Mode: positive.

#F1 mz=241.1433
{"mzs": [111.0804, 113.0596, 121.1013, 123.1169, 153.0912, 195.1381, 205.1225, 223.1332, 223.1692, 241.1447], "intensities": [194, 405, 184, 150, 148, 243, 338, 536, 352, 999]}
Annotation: Ion C13H21O4+, likely [M+H]+ of C13H20O4; structure open. Estimated probability 0.94. Retention 356 s.
Assigned peaks: 241.1447 = precursor; 223.1332 = C13H19O3+ (loss of H2O); 205.1225 = C13H17O2+ (loss of 2 H2O); 195.1381 = C12H19O2+ (loss of CH2O2); 153.0912 = C9H13O2+ (loss of C4H8O2); 123.1169 = C9H15+; 121.1013 = C9H13+; 113.0596 = C6H9O2+; 111.0804 = C7H11O+

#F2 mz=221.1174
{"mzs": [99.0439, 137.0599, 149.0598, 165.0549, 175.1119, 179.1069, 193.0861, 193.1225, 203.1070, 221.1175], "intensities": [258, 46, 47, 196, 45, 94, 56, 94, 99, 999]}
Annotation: Ion formula C13H17O3+; adduct and structure open. Estimated probability 1.00. Retention 359 s.
Assigned peaks: 221.1175 = precursor; 203.1070 = C13H15O2+ (loss of H2O); 193.1225 = C12H17O2+ (loss of CO); 193.0861 = C11H13O3+ (loss of C2H4); 179.1069 = C11H15O2+ (loss of C2H2O); 175.1119 = C12H15O+ (loss of CH2O2); 165.0549 = C9H9O3+ (loss of C4H8); 149.0598 = C9H9O2+ (loss of C4H8O); 137.0599 = C8H9O2+ (loss of C5H8O); 99.0439 = C5H7O2+

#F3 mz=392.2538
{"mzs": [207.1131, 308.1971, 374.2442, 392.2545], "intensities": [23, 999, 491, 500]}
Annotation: Ion C21H34N3O4+, likely [M+H]+ of C21H33N3O4; structure open. Estimated probability 0.99. Retention 363 s.
Assigned peaks: 392.2545 = precursor; 374.2442 = C21H32N3O3+ (loss of H2O); 308.1971 = C16H26N3O3+ (loss of C5H8O)
Ranked candidates for C21H33N3O4 [M+H]+: CC(C)(C)C(=O)Nc1cc(NC(=O)C(C)(C)C)c(O)c(NC(=O)C(C)(C)C)c1 (in silico): 0.04; CC(C)CC(=O)Nc1cc(NC(=O)CC(C)C)c(O)c(NC(=O)CC(C)C)c1 (in silico): 0.04; CCCCC(=O)Nc1cc(NC(=O)CCCC)c(O)c(NC(=O)CCCC)c1 (in silico): 0.03; something else: 0.89

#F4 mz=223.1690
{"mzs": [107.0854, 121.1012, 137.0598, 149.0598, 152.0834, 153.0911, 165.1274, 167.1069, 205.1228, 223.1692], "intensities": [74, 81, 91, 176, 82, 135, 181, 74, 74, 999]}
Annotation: Ion C14H23O2+, likely [M+H]+ of C14H22O2; structure open. Estimated probability 0.94. Retention 387 s.
Assigned peaks: 223.1692 = precursor; 167.1069 = C10H15O2+ (loss of C4H8); 165.1274 = C11H17O+ (loss of C3H6O); 153.0911 = C9H13O2+ (loss of C5H10); 152.0834 = C9H12O2+•; 137.0598 = C8H9O2+ (loss of C6H14); 121.1012 = C9H13+; 107.0854 = C8H11+

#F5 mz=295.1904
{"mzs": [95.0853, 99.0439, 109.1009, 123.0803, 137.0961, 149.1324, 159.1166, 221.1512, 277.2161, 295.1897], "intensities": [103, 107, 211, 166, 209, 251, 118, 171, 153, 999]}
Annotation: Ion formula C17H27O4+; adduct and structure open. Estimated probability 0.98. Retention 390 s.
Assigned peaks: 295.1897 = precursor; 159.1166 = C12H15+; 149.1324 = C11H17+; 137.0961 = C9H13O+; 123.0803 = C8H11O+; 109.1009 = C8H13+; 99.0439 = C5H7O2+; 95.0853 = C7H11+

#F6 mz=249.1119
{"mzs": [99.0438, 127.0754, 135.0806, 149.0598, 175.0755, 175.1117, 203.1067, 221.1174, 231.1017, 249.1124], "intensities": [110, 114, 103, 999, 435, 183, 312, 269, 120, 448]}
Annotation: Ion formula C14H17O4+; adduct and structure open. Estimated probability 1.00. Retention 400 s.
Assigned peaks: 249.1124 = precursor; 231.1017 = C14H15O3+ (loss of H2O); 221.1174 = C13H17O3+ (loss of CO); 203.1067 = C13H15O2+ (loss of CH2O2); 175.1117 = C12H15O+ (loss of C2H2O3); 175.0755 = C11H11O2+ (loss of C3H6O2); 149.0598 = C9H9O2+; 135.0806 = C9H11O+; 127.0754 = C7H11O2+; 99.0438 = C5H7O2+

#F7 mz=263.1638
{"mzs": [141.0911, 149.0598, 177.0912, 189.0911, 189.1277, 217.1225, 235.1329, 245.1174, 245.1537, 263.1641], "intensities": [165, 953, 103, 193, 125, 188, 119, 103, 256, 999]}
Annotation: Ion formula C16H23O3+; adduct and structure open. Estimated probability 1.00. Retention 404 s.
Assigned peaks: 263.1641 = precursor; 245.1537 = C16H21O2+ (loss of H2O); 235.1329 = C14H19O3+ (loss of C2H4); 217.1225 = C14H17O2+ (loss of C2H6O); 189.1277 = C13H17O+ (loss of C3H6O2); 189.0911 = C12H13O2+ (loss of C4H10O); 177.0912 = C11H13O2+ (loss of C5H10O); 149.0598 = C9H9O2+; 141.0911 = C8H13O2+

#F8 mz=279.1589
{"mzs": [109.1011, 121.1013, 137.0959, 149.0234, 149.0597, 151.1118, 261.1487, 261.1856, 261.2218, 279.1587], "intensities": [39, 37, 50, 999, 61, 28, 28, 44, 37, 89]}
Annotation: Ion formula C16H23O4+; adduct and structure open. Estimated probability 1.00. Retention 408 s.
Assigned peaks: 279.1587 = precursor; 149.0597 = C9H9O2+; 149.0234 = C8H5O3+; 137.0959 = C9H13O+

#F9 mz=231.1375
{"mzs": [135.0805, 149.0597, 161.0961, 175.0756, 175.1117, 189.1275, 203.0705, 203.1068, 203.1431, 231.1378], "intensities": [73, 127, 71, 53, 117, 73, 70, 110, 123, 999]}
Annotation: Ion formula C15H19O2+; adduct and structure open. Estimated probability 0.99. Retention 421 s.
Assigned peaks: 231.1378 = precursor; 203.1431 = C14H19O+ (loss of CO); 203.1068 = C13H15O2+ (loss of C2H4); 189.1275 = C13H17O+ (loss of C2H2O); 175.1117 = C12H15O+ (loss of C3H4O); 175.0756 = C11H11O2+ (loss of C4H8); 161.0961 = C11H13O+ (loss of C4H6O); 149.0597 = C9H9O2+ (loss of C6H10); 135.0805 = C9H11O+ (loss of C6H8O)

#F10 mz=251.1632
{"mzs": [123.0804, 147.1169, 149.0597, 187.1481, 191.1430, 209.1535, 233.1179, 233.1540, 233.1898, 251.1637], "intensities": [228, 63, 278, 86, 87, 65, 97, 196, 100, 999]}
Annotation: Ion formula C15H23O3+; adduct and structure open. Estimated probability 1.00. Retention 421 s.
Assigned peaks: 251.1637 = precursor; 233.1540 = C15H21O2+ (loss of H2O); 209.1535 = C13H21O2+ (loss of C2H2O); 191.1430 = C13H19O+ (loss of C2H4O2); 187.1481 = C14H19+ (loss of CH2O2 + H2O); 149.0597 = C9H9O2+; 147.1169 = C11H15+; 123.0804 = C8H11O+

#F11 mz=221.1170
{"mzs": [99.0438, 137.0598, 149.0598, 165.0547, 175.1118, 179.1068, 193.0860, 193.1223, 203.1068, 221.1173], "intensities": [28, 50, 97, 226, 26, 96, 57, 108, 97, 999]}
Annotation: Ion formula C13H17O3+; adduct and structure open. Estimated probability 1.00. Retention 423 s.
Assigned peaks: 221.1173 = precursor; 203.1068 = C13H15O2+ (loss of H2O); 193.1223 = C12H17O2+ (loss of CO); 193.0860 = C11H13O3+ (loss of C2H4); 179.1068 = C11H15O2+ (loss of C2H2O); 175.1118 = C12H15O+ (loss of CH2O2); 165.0547 = C9H9O3+ (loss of C4H8); 149.0598 = C9H9O2+ (loss of C4H8O); 137.0598 = C8H9O2+ (loss of C5H8O); 99.0438 = C5H7O2+

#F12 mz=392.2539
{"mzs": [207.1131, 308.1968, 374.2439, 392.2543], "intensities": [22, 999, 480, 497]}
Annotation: Ion C21H34N3O4+, likely [M+H]+ of C21H33N3O4; structure open. Estimated probability 0.99. Retention 428 s.
Assigned peaks: 392.2543 = precursor; 374.2439 = C21H32N3O3+ (loss of H2O); 308.1968 = C16H26N3O3+ (loss of C5H8O)
Ranked candidates for C21H33N3O4 [M+H]+: CC(C)(C)C(=O)Nc1cc(NC(=O)C(C)(C)C)c(O)c(NC(=O)C(C)(C)C)c1 (in silico): 0.04; CC(C)CC(=O)Nc1cc(NC(=O)CC(C)C)c(O)c(NC(=O)CC(C)C)c1 (in silico): 0.04; CCCCC(=O)Nc1cc(NC(=O)CCCC)c(O)c(NC(=O)CCCC)c1 (in silico): 0.03; something else: 0.89

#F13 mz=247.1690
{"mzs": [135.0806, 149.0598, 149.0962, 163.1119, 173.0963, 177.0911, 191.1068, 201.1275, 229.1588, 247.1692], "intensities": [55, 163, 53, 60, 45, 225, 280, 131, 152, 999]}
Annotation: Ion formula C16H23O2+; adduct and structure open. Estimated probability 1.00. Retention 443 s.
Assigned peaks: 247.1692 = precursor; 229.1588 = C16H21O+ (loss of H2O); 201.1275 = C14H17O+ (loss of C2H6O); 191.1068 = C12H15O2+ (loss of C4H8); 177.0911 = C11H13O2+ (loss of C5H10); 173.0963 = C12H13O+ (loss of C4H10O); 163.1119 = C11H15O+ (loss of C5H8O); 149.0962 = C10H13O+ (loss of C6H10O); 149.0598 = C9H9O2+ (loss of C7H14); 135.0806 = C9H11O+

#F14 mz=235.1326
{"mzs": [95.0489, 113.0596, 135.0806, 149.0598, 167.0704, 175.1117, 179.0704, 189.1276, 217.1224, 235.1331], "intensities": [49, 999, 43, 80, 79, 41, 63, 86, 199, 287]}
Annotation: Ion formula C14H19O3+; adduct and structure open. Estimated probability 0.99. Retention 448 s.
Assigned peaks: 235.1331 = precursor; 217.1224 = C14H17O2+ (loss of H2O); 189.1276 = C13H17O+ (loss of CH2O2); 179.0704 = C10H11O3+ (loss of C4H8); 175.1117 = C12H15O+ (loss of C2H4O2); 167.0704 = C9H11O3+ (loss of C5H8); 149.0598 = C9H9O2+ (loss of C5H10O); 135.0806 = C9H11O+; 113.0596 = C6H9O2+; 95.0489 = C6H7O+

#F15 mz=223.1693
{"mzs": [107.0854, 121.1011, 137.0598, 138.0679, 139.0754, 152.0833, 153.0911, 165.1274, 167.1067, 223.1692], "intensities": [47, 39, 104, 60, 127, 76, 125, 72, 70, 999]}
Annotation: Ion formula C14H23O2+; adduct and structure open. Estimated probability 0.92. Retention 451 s.
Assigned peaks: 223.1692 = precursor; 167.1067 = C10H15O2+ (loss of C4H8); 165.1274 = C11H17O+ (loss of C3H6O); 153.0911 = C9H13O2+ (loss of C5H10); 152.0833 = C9H12O2+•; 139.0754 = C8H11O2+ (loss of C6H12); 138.0679 = C8H10O2+•; 137.0598 = C8H9O2+ (loss of C6H14); 121.1011 = C9H13+; 107.0854 = C8H11+

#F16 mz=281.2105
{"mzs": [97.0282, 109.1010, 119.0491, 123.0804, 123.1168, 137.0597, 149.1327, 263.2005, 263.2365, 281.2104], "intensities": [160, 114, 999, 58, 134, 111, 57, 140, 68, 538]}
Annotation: Ion formula C17H29O3+; adduct and structure open. Estimated probability 1.00. Retention 451 s.
Assigned peaks: 281.2104 = precursor; 263.2005 = C17H27O2+ (loss of H2O); 149.1327 = C11H17+; 137.0597 = C8H9O2+; 123.1168 = C9H15+; 123.0804 = C8H11O+; 119.0491 = C8H7O+; 109.1010 = C8H13+; 97.0282 = C5H5O2+

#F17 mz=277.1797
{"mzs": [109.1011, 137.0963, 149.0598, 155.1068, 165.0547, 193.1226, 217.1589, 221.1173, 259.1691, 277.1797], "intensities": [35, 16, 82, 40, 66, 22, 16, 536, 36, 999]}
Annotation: Ion formula C17H25O3+; adduct and structure open. Estimated probability 1.00. Retention 464 s.
Assigned peaks: 277.1797 = precursor; 259.1691 = C17H23O2+ (loss of H2O); 221.1173 = C13H17O3+ (loss of C4H8); 193.1226 = C12H17O2+ (loss of C5H8O); 165.0547 = C9H9O3+; 155.1068 = C9H15O2+; 149.0598 = C9H9O2+; 109.1011 = C8H13+

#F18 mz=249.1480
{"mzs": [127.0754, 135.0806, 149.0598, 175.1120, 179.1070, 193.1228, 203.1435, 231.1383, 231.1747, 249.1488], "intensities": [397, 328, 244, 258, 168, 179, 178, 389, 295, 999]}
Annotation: Ion formula C15H21O3+; adduct and structure open. Estimated probability 1.00. Retention 466 s.
Assigned peaks: 249.1488 = precursor; 231.1383 = C15H19O2+ (loss of H2O); 203.1435 = C14H19O+ (loss of CH2O2); 193.1228 = C12H17O2+ (loss of C3H4O); 179.1070 = C11H15O2+ (loss of C4H6O); 175.1120 = C12H15O+ (loss of C3H6O2); 149.0598 = C9H9O2+; 135.0806 = C9H11O+; 127.0754 = C7H11O2+

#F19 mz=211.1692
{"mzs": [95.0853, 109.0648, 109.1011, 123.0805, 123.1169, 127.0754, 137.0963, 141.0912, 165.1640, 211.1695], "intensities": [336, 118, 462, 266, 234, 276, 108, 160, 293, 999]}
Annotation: Ion C13H23O2+, likely [M+H]+ of C13H22O2; structure open. Estimated probability 0.98. Retention 469 s.
Assigned peaks: 211.1695 = precursor; 165.1640 = C12H21+ (loss of CH2O2); 141.0912 = C8H13O2+ (loss of C5H10); 137.0963 = C9H13O+ (loss of C4H10O); 127.0754 = C7H11O2+ (loss of C6H12); 123.1169 = C9H15+ (loss of C4H8O2); 123.0805 = C8H11O+ (loss of C5H12O); 109.1011 = C8H13+; 109.0648 = C7H9O+; 95.0853 = C7H11+
Ranked candidates for C13H22O2 [M+H]+: 2-heptyl-3,4-dimethyl-2H-furan-5-one, CCCCCCCC1OC(=O)C(C)=C1C: 0.17; 5-methyl-3-(5-methylheptyl)furan-2(5H)-one, CCC(C)CCCCC1=CC(C)OC1=O: 0.04; 3-nonylideneoxolan-2-one, CCCCCCCCC=C1CCOC1=O: 0.03; something else: 0.76

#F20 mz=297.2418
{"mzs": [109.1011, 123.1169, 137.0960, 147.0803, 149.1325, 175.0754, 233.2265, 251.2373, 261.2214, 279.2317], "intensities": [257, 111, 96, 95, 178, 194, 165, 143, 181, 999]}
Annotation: Ion formula C18H33O3+; adduct and structure open. Estimated probability 1.00. Retention 482 s.
Assigned peaks: 279.2317 = C18H31O2+ (loss of H2O); 261.2214 = C18H29O+ (loss of 2 H2O); 251.2373 = C17H31O+ (loss of CH2O2); 233.2265 = C17H29+ (loss of CH2O2 + H2O); 149.1325 = C11H17+; 147.0803 = C10H11O+; 137.0960 = C9H13O+; 123.1169 = C9H15+; 109.1011 = C8H13+

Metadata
Sample origin: Homo sapiens
Acquired on: LTQ Orbitrap Velos
Time: 24 h
Material: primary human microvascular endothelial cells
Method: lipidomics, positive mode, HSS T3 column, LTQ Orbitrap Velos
Extract: MPLEx chloroform phase (lipids)
Treatment: icMERS-CoV infection
Study: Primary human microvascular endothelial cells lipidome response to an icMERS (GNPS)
Tags: omics, lipidomics, MERS-CoV
MassIVE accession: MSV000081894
